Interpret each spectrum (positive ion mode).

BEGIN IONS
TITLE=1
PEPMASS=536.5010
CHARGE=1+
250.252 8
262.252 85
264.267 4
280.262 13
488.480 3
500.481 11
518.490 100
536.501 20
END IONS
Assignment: Likely formula C34H65NO3 ([M+H]+, ion C34H66NO3+). Class: Sphingolipids. Confidence 1.00. Observed at 6.4 min.
Annotated peaks: 250.252 C17H32N+ | 262.252 C18H32N+ | 264.267 C18H34N+ | 280.262 C18H34NO+ | 500.481 C34H62NO+ (loss of 2 H2O) | 518.490 C34H64NO2+ (loss of H2O) | 536.501 C34H66NO3+ precursor

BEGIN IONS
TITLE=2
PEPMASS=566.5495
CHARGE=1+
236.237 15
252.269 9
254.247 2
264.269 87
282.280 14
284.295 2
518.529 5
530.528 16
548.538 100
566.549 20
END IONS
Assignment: Head-group and chain ions give ceramide: Cer 18:1;O2/18:0, C36H71NO3, [M+H]+. Observed at 7.5 min.
Annotated peaks: 236.237 C16H30N+ | 252.269 C17H34N+ | 264.269 C18H34N+ | 282.280 C18H36NO+ | 518.529 C35H68NO+ (loss of CH4O2) | 530.528 C36H68NO+ (loss of 2 H2O) | 548.538 C36H70NO2+ (loss of H2O) | 566.549 C36H72NO3+ precursor

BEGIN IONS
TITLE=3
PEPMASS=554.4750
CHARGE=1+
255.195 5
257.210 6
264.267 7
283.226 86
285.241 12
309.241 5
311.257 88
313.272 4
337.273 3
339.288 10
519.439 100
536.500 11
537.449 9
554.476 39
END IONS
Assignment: Fragments are those of a diacylglycerol. Mass fits DG 14:1_16:1, C33H60O5, as [M+NH4]+. Chain lengths come from the fragments; sn-positions and double-bond positions are open. Observed at 6.5 min.
Annotated peaks: 255.195 C15H27O3+ | 257.210 C15H29O3+ | 264.267 C18H34N+ | 283.226 C17H31O3+ | 285.241 C17H33O3+ | 309.241 C19H33O3+ | 311.257 C19H35O3+ | 339.288 C21H39O3+ | 519.439 C33H59O4+ (loss of H2O + NH3) | 537.449 C33H61O5+ (loss of NH3) | 554.476 C33H64NO5+ precursor

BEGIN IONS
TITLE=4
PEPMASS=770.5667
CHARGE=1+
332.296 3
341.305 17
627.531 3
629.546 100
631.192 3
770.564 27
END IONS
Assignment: Fragments are those of a phosphatidylethanolamine. Mass fits PE 38:3, C43H80NO8P, as [M+H]+. Sum composition; the individual chains are not resolved. Observed at 7.4 min.
Annotated peaks: 341.305 C21H41O3+ | 770.564 C43H81NO8P+ precursor

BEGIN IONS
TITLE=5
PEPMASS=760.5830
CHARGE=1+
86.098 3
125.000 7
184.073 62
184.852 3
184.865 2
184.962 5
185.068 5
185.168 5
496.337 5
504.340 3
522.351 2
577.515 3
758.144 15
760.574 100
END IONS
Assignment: Fragments are those of a phosphatidylcholine. Mass fits PC 34:1, C42H82NO8P, as [M+H]+. Observed at 6.8 min.
Annotated peaks: 125.000 C2H6O4P+ | 184.073 C5H15NO4P+ | 496.337 C24H51NO7P+

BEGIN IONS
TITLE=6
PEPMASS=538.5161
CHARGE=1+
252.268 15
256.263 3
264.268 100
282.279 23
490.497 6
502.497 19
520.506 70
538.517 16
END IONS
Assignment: ceramide; Cer 18:1;O2/16:0; C34H67NO3; [M+H]+. Observed at 6.9 min.
Annotated peaks: 252.268 C17H34N+ | 264.268 C18H34N+ | 282.279 C18H36NO+ | 490.497 C33H64NO+ (loss of CH4O2) | 502.497 C34H64NO+ (loss of 2 H2O) | 520.506 C34H66NO2+ (loss of H2O) | 538.517 C34H68NO3+ precursor

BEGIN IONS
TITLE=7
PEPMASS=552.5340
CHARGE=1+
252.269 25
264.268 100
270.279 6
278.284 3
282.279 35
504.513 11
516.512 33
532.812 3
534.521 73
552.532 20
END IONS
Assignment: Fragments are those of a ceramide. Mass fits Cer 18:1;O2/17:0, C35H69NO3, as [M+H]+. Observed at 7.2 min.
Annotated peaks: 252.269 C17H34N+ | 264.268 C18H34N+ | 270.279 C17H36NO+ | 282.279 C18H36NO+ | 504.513 C34H66NO+ (loss of CH4O2) | 516.512 C35H66NO+ (loss of 2 H2O) | 534.521 C35H68NO2+ (loss of H2O) | 552.532 C35H70NO3+ precursor

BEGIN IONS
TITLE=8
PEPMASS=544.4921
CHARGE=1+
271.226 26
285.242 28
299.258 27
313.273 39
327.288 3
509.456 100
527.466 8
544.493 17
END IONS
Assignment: DG 29:0, C32H62O5, [M+NH4]+; diacylglycerol by its class-specific fragments. Observed at 7.1 min.
Annotated peaks: 271.226 C16H31O3+ | 285.242 C17H33O3+ | 299.258 C18H35O3+ | 313.273 C19H37O3+ | 509.456 C32H61O4+ (loss of H2O + NH3) | 527.466 C32H63O5+ (loss of NH3) | 544.493 C32H66NO5+ precursor

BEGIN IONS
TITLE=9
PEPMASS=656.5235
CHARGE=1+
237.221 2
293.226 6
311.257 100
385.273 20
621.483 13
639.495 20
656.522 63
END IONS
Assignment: Level 3: DG 16:1_22:6 | C41H66O5 | [M+NH4]+. Observed at 7.0 min.
Annotated peaks: 293.226 C22H29+ | 311.257 C19H35O3+ | 385.273 C25H37O3+ | 639.495 C41H67O5+ (loss of NH3) | 656.522 C41H70NO5+ precursor

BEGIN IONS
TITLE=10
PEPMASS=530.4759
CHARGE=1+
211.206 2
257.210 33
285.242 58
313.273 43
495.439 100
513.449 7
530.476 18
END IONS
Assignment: Lipid: DG 28:0 (C31H60O5, [M+NH4]+). Observed at 6.8 min.
Annotated peaks: 257.210 C15H29O3+ | 285.242 C17H33O3+ | 313.273 C19H37O3+ | 495.439 C31H59O4+ (loss of H2O + NH3) | 513.449 C31H61O5+ (loss of NH3) | 530.476 C31H64NO5+ precursor

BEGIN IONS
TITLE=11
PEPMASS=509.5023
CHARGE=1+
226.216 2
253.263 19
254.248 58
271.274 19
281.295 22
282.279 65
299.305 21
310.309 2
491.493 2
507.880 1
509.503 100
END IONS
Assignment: The ion is C32H65N2O2+. Class: Fatty Acyls. Confidence 0.99. Observed at 6.6 min.
Annotated peaks: 253.263 C16H33N2+ | 254.248 C16H32NO+ | 271.274 C16H35N2O+ | 281.295 C18H37N2+ | 282.279 C18H36NO+ | 299.305 C18H39N2O+ | 509.503 C32H65N2O2+ precursor

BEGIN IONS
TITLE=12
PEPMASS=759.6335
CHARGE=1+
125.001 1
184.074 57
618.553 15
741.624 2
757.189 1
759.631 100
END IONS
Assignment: Fragments are those of a sphingomyelin. Mass fits SM 38:1;O2, C43H87N2O6P, as [M+H]+. Observed at 7.4 min.
Annotated peaks: 184.074 C5H15NO4P+ | 759.631 C43H88N2O6P+ precursor

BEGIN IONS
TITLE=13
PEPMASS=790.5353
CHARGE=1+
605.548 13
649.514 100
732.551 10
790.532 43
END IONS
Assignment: phosphatidylethanolamine; PE 40:7; C45H76NO8P; [M+H]+. Observed at 6.5 min.
Annotated peaks: 605.548 C39H73O4+ | 790.532 C45H77NO8P+ precursor

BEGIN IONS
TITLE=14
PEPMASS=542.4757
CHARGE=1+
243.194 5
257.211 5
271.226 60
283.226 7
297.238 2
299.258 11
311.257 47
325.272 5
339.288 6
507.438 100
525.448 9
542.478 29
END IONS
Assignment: [M+NH4]+ of DG 13:0_16:1, C32H60O5 (rule-based lipid annotation). Observed at 6.6 min.
Annotated peaks: 243.194 C14H27O3+ | 257.211 C15H29O3+ | 271.226 C16H31O3+ | 283.226 C17H31O3+ | 299.258 C18H35O3+ | 311.257 C19H35O3+ | 325.272 C20H37O3+ | 339.288 C21H39O3+ | 507.438 C32H59O4+ (loss of H2O + NH3) | 525.448 C32H61O5+ (loss of NH3) | 542.478 C32H64NO5+ precursor

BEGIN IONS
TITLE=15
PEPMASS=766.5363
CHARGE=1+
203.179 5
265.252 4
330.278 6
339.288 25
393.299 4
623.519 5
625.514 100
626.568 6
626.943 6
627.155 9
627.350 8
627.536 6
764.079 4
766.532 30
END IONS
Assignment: Fragments are those of a phosphatidylethanolamine. Mass fits PE 38:5, C43H76NO8P, as [M+H]+. Observed at 6.6 min.
Annotated peaks: 203.179 C15H23+ | 265.252 C18H33O+ | 330.278 C22H36NO+ | 339.288 C21H39O3+ | 623.519 C38H72O4P+ | 627.536 C41H71O4+ | 766.532 C43H77NO8P+ precursor

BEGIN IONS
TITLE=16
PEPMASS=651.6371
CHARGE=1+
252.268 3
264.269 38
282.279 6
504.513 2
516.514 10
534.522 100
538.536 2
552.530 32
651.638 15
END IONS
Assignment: [M+NH4]+ of Cer 41:2;O2, C41H79NO3. Confidence 0.91. Observed at 7.2 min.
Annotated peaks: 264.269 C18H34N+ | 282.279 C18H36NO+ | 534.522 C35H68NO2+ | 651.638 C41H83N2O3+ precursor

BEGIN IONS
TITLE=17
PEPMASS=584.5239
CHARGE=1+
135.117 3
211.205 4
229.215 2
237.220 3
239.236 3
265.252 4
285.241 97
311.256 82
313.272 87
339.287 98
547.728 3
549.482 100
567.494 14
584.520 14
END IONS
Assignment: Level 3: DG 32:1 | C35H66O5 | [M+NH4]+. Observed at 7.5 min.
Annotated peaks: 211.205 C14H27O+ | 285.241 C17H33O3+ | 311.256 C19H35O3+ | 313.272 C19H37O3+ | 339.287 C21H39O3+ | 567.494 C35H67O5+ (loss of NH3) | 584.520 C35H70NO5+ precursor

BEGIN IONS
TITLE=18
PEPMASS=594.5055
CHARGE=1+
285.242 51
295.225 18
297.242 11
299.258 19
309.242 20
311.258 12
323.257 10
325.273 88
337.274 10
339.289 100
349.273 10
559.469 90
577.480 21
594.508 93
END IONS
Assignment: [M+NH4]+ of DG 33:3, C36H64O5 (rule-based lipid annotation). Observed at 7.1 min.
Annotated peaks: 285.242 C17H33O3+ | 295.225 C18H31O3+ | 297.242 C18H33O3+ | 299.258 C18H35O3+ | 309.242 C19H33O3+ | 311.258 C19H35O3+ | 323.257 C20H35O3+ | 325.273 C20H37O3+ | 337.274 C21H37O3+ | 339.289 C21H39O3+ | 349.273 C22H37O3+ | 559.469 C36H63O4+ (loss of H2O + NH3) | 577.480 C36H65O5+ (loss of NH3) | 594.508 C36H68NO5+ precursor

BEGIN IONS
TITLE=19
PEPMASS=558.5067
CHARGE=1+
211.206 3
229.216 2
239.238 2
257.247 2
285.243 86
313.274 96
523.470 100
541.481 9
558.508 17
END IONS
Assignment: Level 3: DG 14:0_16:0 | C33H64O5 | [M+NH4]+. The spectrum gives chain length, not branching or attachment site. Observed at 7.4 min.
Annotated peaks: 285.243 C17H33O3+ | 313.274 C19H37O3+ | 523.470 C33H63O4+ (loss of H2O + NH3) | 541.481 C33H65O5+ (loss of NH3) | 558.508 C33H68NO5+ precursor

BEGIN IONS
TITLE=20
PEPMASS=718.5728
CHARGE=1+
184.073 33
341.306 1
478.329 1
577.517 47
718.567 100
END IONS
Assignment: [M+H]+ of PC O-32:1, C40H80NO7P (rule-based lipid annotation). Observed at 7.1 min.
Annotated peaks: 184.073 C5H15NO4P+ | 577.517 C37H69O4+ | 718.567 C40H81NO7P+ precursor

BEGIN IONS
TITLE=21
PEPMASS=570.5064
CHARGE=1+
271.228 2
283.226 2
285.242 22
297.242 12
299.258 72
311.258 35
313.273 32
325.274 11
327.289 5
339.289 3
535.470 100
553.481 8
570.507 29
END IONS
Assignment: Lipid: DG 31:1 (C34H64O5, [M+NH4]+). Observed at 7.3 min.
Annotated peaks: 285.242 C17H33O3+ | 297.242 C18H33O3+ | 299.258 C18H35O3+ | 311.258 C19H35O3+ | 313.273 C19H37O3+ | 325.274 C20H37O3+ | 327.289 C20H39O3+ | 535.470 C34H63O4+ (loss of H2O + NH3) | 553.481 C34H65O5+ (loss of NH3) | 570.507 C34H68NO5+ precursor

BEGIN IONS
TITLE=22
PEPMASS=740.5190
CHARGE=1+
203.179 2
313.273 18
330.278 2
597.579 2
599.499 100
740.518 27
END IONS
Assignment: PE 36:4, C41H74NO8P, [M+H]+; phosphatidylethanolamine by its class-specific fragments. Observed at 6.5 min.
Annotated peaks: 313.273 C19H37O3+ | 740.518 C41H75NO8P+ precursor

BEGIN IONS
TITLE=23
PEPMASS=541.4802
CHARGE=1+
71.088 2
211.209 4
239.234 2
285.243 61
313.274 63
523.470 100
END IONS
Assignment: Likely formula C33H64O5 ([M+H]+, ion C33H65O5+). Class: Glycerolipids. Confidence 1.00. Observed at 7.4 min.
Annotated peaks: 285.243 C17H33O3+ | 313.274 C19H37O3+ | 523.470 C33H63O4+ (loss of H2O)

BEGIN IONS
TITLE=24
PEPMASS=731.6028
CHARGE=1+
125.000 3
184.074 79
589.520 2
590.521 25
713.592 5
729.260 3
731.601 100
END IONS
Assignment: sphingomyelin; SM 36:1;O2; C41H83N2O6P; [M+H]+. Observed at 6.7 min.
Annotated peaks: 184.074 C5H15NO4P+ | 713.592 C41H82N2O5P+ (loss of H2O) | 731.601 C41H84N2O6P+ precursor

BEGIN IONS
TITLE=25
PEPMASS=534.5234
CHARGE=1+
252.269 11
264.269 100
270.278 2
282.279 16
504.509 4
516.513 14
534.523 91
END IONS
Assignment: The ion is C35H68NO2+. Class: Sphingolipids. Confidence 1.00. Observed at 7.2 min.
Annotated peaks: 252.269 C17H34N+ | 264.269 C18H34N+ | 282.279 C18H36NO+ | 516.513 C35H66NO+ (loss of H2O) | 534.523 C35H68NO2+ precursor

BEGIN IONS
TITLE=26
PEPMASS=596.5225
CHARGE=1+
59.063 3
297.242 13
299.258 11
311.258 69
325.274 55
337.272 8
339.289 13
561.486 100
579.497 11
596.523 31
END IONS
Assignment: Fragments are those of a diacylglycerol. Mass fits DG 16:1_17:1, C36H66O5, as [M+NH4]+. Observed at 7.3 min.
Annotated peaks: 297.242 C18H33O3+ | 299.258 C18H35O3+ | 311.258 C19H35O3+ | 325.274 C20H37O3+ | 337.272 C21H37O3+ | 339.289 C21H39O3+ | 561.486 C36H65O4+ (loss of H2O + NH3) | 579.497 C36H67O5+ (loss of NH3) | 596.523 C36H70NO5+ precursor

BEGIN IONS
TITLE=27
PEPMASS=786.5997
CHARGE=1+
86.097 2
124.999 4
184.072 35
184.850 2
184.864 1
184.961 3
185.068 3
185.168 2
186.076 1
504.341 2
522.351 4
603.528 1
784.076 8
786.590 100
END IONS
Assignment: Fragments are those of a phosphatidylcholine. Mass fits PC 36:2, C44H84NO8P, as [M+H]+. Observed at 6.9 min.
Annotated peaks: 86.097 C5H12N+ | 124.999 C2H6O4P+

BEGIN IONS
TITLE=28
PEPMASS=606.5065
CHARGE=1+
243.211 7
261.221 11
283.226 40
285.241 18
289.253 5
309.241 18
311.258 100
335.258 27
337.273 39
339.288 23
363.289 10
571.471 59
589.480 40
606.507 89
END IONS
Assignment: Fragments are those of a diacylglycerol. Mass fits DG 34:4, C37H64O5, as [M+NH4]+. Observed at 7.0 min.
Annotated peaks: 243.211 C18H27+ | 261.221 C18H29O+ | 283.226 C17H31O3+ | 285.241 C17H33O3+ | 289.253 C20H33O+ | 309.241 C19H33O3+ | 311.258 C19H35O3+ | 335.258 C21H35O3+ | 337.273 C21H37O3+ | 339.288 C21H39O3+ | 363.289 C23H39O3+ | 571.471 C37H63O4+ (loss of H2O + NH3) | 589.480 C37H65O5+ (loss of NH3) | 606.507 C37H68NO5+ precursor

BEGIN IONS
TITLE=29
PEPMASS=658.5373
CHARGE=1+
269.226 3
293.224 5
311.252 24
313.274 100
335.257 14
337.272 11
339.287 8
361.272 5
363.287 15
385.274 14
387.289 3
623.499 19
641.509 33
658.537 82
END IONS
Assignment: Fragments are those of a diacylglycerol. Mass fits DG 38:6, C41H68O5, as [M+NH4]+. Sum composition; the individual chains are not resolved. Observed at 7.4 min.
Annotated peaks: 293.224 C22H29+ | 313.274 C19H37O3+ | 335.257 C21H35O3+ | 337.272 C21H37O3+ | 339.287 C21H39O3+ | 361.272 C23H37O3+ | 363.287 C23H39O3+ | 385.274 C25H37O3+ | 623.499 C41H67O4+ (loss of H2O + NH3) | 641.509 C41H69O5+ (loss of NH3) | 658.537 C41H72NO5+ precursor

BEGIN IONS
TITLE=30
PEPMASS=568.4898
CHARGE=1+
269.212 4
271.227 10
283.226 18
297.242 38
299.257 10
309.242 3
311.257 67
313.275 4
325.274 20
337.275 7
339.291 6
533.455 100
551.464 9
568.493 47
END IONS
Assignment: DG 31:2, C34H62O5, [M+NH4]+; diacylglycerol by its class-specific fragments. Observed at 6.8 min.
Annotated peaks: 271.227 C16H31O3+ | 283.226 C17H31O3+ | 297.242 C18H33O3+ | 299.257 C18H35O3+ | 311.257 C19H35O3+ | 325.274 C20H37O3+ | 337.275 C21H37O3+ | 339.291 C21H39O3+ | 533.455 C34H61O4+ (loss of H2O + NH3) | 551.464 C34H63O5+ (loss of NH3) | 568.493 C34H66NO5+ precursor

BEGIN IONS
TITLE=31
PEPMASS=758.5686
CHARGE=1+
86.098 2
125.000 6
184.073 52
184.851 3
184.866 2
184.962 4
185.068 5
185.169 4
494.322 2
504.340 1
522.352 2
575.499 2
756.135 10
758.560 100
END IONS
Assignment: Level 3: PC 34:2 | C42H80NO8P | [M+H]+. Observed at 6.4 min.
Annotated peaks: 125.000 C2H6O4P+ | 184.073 C5H15NO4P+ | 522.352 C26H53NO7P+

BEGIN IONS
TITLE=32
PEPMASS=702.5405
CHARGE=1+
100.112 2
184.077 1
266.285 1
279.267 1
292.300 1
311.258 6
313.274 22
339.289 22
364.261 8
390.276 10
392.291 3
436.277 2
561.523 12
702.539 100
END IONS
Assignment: Likely formula C39H76NO7P ([M+H]+, ion C39H77NO7P+). Class: Glycerophospholipids. Confidence 0.98. Observed at 7.3 min.
Annotated peaks: 100.112 C6H14N+ | 184.077 C12H10NO+ | 266.285 C18H36N+ | 279.267 C19H35O+ | 292.300 C20H38N+ | 311.258 C19H35O3+ | 313.274 C19H37O3+ | 339.289 C21H39O3+ | 390.276 C20H41NO4P+ | 392.291 C20H43NO4P+ | 561.523 C37H69O3+ | 702.539 C39H77NO7P+ precursor

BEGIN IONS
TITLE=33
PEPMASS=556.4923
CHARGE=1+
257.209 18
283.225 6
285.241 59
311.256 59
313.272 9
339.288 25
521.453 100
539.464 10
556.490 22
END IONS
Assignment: [M+NH4]+ of DG 30:1, C33H62O5 (rule-based lipid annotation). Observed at 6.9 min.
Annotated peaks: 257.209 C15H29O3+ | 283.225 C17H31O3+ | 285.241 C17H33O3+ | 311.256 C19H35O3+ | 313.272 C19H37O3+ | 339.288 C21H39O3+ | 521.453 C33H61O4+ (loss of H2O + NH3) | 539.464 C33H63O5+ (loss of NH3) | 556.490 C33H66NO5+ precursor

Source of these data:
Organism or sample type: Homo sapiens
Method: positive mode QTOF
Strain: Huh-7
Material: cultured liver cells
Project: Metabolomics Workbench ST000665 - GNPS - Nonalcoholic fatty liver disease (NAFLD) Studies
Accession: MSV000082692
